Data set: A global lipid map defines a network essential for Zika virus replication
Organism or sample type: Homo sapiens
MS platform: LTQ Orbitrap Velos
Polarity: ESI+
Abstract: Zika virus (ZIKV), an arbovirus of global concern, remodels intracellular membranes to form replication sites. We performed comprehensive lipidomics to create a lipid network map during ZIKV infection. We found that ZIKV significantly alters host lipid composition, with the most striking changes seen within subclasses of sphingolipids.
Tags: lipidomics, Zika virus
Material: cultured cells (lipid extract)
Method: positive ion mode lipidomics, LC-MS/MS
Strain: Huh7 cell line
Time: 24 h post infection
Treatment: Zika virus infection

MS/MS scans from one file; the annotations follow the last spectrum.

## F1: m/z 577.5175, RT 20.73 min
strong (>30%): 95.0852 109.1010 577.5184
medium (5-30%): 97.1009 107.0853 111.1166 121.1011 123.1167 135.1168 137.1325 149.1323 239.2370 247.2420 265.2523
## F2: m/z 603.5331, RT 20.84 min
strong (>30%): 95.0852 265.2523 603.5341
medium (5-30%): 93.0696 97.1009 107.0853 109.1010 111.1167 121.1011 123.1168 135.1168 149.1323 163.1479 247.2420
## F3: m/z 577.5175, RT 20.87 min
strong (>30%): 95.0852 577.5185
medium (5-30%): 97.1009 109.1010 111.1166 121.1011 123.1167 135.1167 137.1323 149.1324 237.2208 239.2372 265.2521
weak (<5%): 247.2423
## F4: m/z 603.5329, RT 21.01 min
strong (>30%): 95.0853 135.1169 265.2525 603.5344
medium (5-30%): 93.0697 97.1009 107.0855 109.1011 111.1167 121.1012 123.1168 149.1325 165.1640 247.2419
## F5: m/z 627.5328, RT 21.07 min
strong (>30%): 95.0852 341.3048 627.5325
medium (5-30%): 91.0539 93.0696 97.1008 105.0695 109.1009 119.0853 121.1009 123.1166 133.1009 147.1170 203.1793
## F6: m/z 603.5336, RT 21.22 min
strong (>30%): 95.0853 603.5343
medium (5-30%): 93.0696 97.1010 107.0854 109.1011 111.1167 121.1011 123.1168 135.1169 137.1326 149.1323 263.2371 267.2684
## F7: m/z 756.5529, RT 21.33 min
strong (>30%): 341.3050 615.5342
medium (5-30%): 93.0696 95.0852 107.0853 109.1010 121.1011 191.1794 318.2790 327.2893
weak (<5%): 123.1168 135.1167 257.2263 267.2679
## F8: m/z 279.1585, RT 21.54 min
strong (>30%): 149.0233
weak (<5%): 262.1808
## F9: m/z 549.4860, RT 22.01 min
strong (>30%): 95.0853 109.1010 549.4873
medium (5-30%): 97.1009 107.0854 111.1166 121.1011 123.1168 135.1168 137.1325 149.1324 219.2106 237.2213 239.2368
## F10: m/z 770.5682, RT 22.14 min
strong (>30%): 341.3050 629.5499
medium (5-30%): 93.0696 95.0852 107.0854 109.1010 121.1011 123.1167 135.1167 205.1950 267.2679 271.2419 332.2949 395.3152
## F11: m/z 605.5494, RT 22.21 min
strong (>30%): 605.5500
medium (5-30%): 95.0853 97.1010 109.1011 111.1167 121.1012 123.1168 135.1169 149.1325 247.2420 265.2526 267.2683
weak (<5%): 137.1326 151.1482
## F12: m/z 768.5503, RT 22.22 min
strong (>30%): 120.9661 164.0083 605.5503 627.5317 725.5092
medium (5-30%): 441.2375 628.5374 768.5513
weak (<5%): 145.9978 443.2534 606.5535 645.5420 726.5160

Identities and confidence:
F1 (577.5175): The ion is C37H69O4+. Likely class: Glycerolipids.
Peak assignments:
- 577.5184: C37H69O4+ precursor
- 265.2523: C18H33O+
- 247.2420: C18H31+
- 239.2370: C16H31O+
- 149.1323: C11H17+
- 137.1325: C10H17+
- 135.1168: C10H15+
- 123.1167: C9H15+
- 121.1011: C9H13+
- 111.1166: C8H15+
- 109.1010: C8H13+
- 107.0853: C8H11+
- 97.1009: C7H13+
- 95.0852: C7H11+
F2 (603.5331): C39H71O4+; most likely C39H72O5 as [M+H-H2O]+. No structure assigned. Likely class: Glycerolipids.
Peak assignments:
- 603.5341: C39H71O4+ precursor
- 265.2523: C18H33O+
- 247.2420: C18H31+
- 163.1479: C12H19+
- 149.1323: C11H17+
- 135.1168: C10H15+
- 123.1168: C9H15+
- 121.1011: C9H13+
- 111.1167: C8H15+
- 109.1010: C8H13+
- 107.0853: C8H11+
- 97.1009: C7H13+
- 95.0852: C7H11+
- 93.0696: C7H9+
F3 (577.5175): The ion is C37H69O4+.
Peak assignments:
- 577.5185: C37H69O4+ precursor
- 265.2521: C18H33O+
- 247.2423: C18H31+
- 239.2372: C16H31O+
- 237.2208: C16H29O+
- 149.1324: C11H17+
- 137.1323: C10H17+
- 135.1167: C10H15+
- 123.1167: C9H15+
- 121.1011: C9H13+
- 111.1166: C8H15+
- 109.1010: C8H13+
- 97.1009: C7H13+
- 95.0852: C7H11+
F4 (603.5329): C39H71O4+; most likely C39H72O5 as [M+H-H2O]+. No structure assigned. Likely class: Glycerolipids.
Peak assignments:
- 603.5344: C39H71O4+ precursor
- 265.2525: C18H33O+
- 247.2419: C18H31+
- 165.1640: C12H21+
- 149.1325: C11H17+
- 135.1169: C10H15+
- 123.1168: C9H15+
- 121.1012: C9H13+
- 111.1167: C8H15+
- 109.1011: C8H13+
- 107.0855: C8H11+
- 97.1009: C7H13+
- 95.0853: C7H11+
- 93.0697: C7H9+
F5 (627.5328): C41H71O4+; most likely C41H72O5 as [M+H-H2O]+. No structure assigned.
Peak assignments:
- 627.5325: C41H71O4+ precursor
- 341.3048: C21H41O3+
- 203.1793: C15H23+
- 147.1170: C11H15+
- 133.1009: C10H13+
- 123.1166: C9H15+
- 121.1009: C9H13+
- 119.0853: C9H11+
- 109.1009: C8H13+
- 105.0695: C8H9+
- 97.1008: C7H13+
- 95.0852: C7H11+
- 93.0696: C7H9+
- 91.0539: C7H7+
F6 (603.5336): C39H71O4+; most likely C39H72O5 as [M+H-H2O]+. No structure assigned.
Peak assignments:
- 603.5343: C39H71O4+ precursor
- 267.2684: C18H35O+
- 263.2371: C18H31O+
- 149.1323: C11H17+
- 137.1326: C10H17+
- 135.1169: C10H15+
- 123.1168: C9H15+
- 121.1011: C9H13+
- 111.1167: C8H15+
- 109.1011: C8H13+
- 107.0854: C8H11+
- 97.1010: C7H13+
- 95.0853: C7H11+
- 93.0696: C7H9+
F7 (756.5529): Level 3: PE 37:3 | C42H78NO8P | [M+H]+.
Peak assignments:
- 615.5342: C40H71O4+ (loss of C2H8NO4P)
- 341.3050: C21H41O3+
- 327.2893: C20H39O3+
- 318.2790: C21H36NO+
- 267.2679: C18H35O+
- 257.2263: C19H29+
- 191.1794: C14H23+
- 135.1167: C10H15+
- 123.1168: C9H15+
- 121.1011: C9H13+
- 109.1010: C8H13+
- 107.0853: C8H11+
- 95.0852: C7H11+
- 93.0696: C7H9+
F8 (279.1585): C16H23O4+; most likely C16H22O4 as [M+H]+. No structure assigned.
Chance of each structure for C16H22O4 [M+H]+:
- Dibutyl phthalate, CCCCOC(=O)c1ccccc1C(=O)OCCCC 0.30
- Octyl hydrogen phthalate, CCCCCCCCOC(=O)c1ccccc1C(=O)O 0.07
- Diisobutyl phthalate, CC(C)COC(=O)c1ccccc1C(=O)OCC(C)C 0.06
- something else 0.57
Peak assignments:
- 149.0233: C8H5O3+ (loss of C8H18O)
F9 (549.4860): The ion is C35H65O4+.
Peak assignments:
- 549.4873: C35H65O4+ precursor
- 239.2368: C16H31O+
- 237.2213: C16H29O+
- 219.2106: C16H27+
- 149.1324: C11H17+
- 137.1325: C10H17+
- 135.1168: C10H15+
- 123.1168: C9H15+
- 121.1011: C9H13+
- 111.1166: C8H15+
- 109.1010: C8H13+
- 107.0854: C8H11+
- 97.1009: C7H13+
- 95.0853: C7H11+
F10 (770.5682): [M+H]+ of PE 38:3, C43H80NO8P (rule-based lipid annotation).
Peak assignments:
- 629.5499: C41H73O4+ (loss of C2H8NO4P)
- 395.3152: C24H43O4+
- 341.3050: C21H41O3+
- 332.2949: C22H38NO+
- 271.2419: C20H31+
- 267.2679: C18H35O+
- 205.1950: C15H25+
- 135.1167: C10H15+
- 123.1167: C9H15+
- 121.1011: C9H13+
- 109.1010: C8H13+
- 107.0854: C8H11+
- 95.0852: C7H11+
- 93.0696: C7H9+
F11 (605.5494): The ion is C39H73O4+.
Peak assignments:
- 605.5500: C39H73O4+ precursor
- 267.2683: C18H35O+
- 265.2526: C18H33O+
- 247.2420: C18H31+
- 151.1482: C11H19+
- 149.1325: C11H17+
- 137.1326: C10H17+
- 135.1169: C10H15+
- 123.1168: C9H15+
- 121.1012: C9H13+
- 111.1167: C8H15+
- 109.1011: C8H13+
- 97.1010: C7H13+
- 95.0853: C7H11+
F12 (768.5503): Lipid PE 36:1 (C41H80NO8P, [M+Na]+); chains and positions are not fixed.
Peak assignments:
- 768.5513: C41H80NNaO8P+ precursor
- 725.5092: C39H75NaO8P+ (loss of C2H5N)
- 627.5317: C39H72NaO4+ (loss of C2H8NO4P)
- 441.2375: C21H39NaO6P+
- 164.0083: C2H8NNaO4P+
- 145.9978: C2H6NNaO3P+
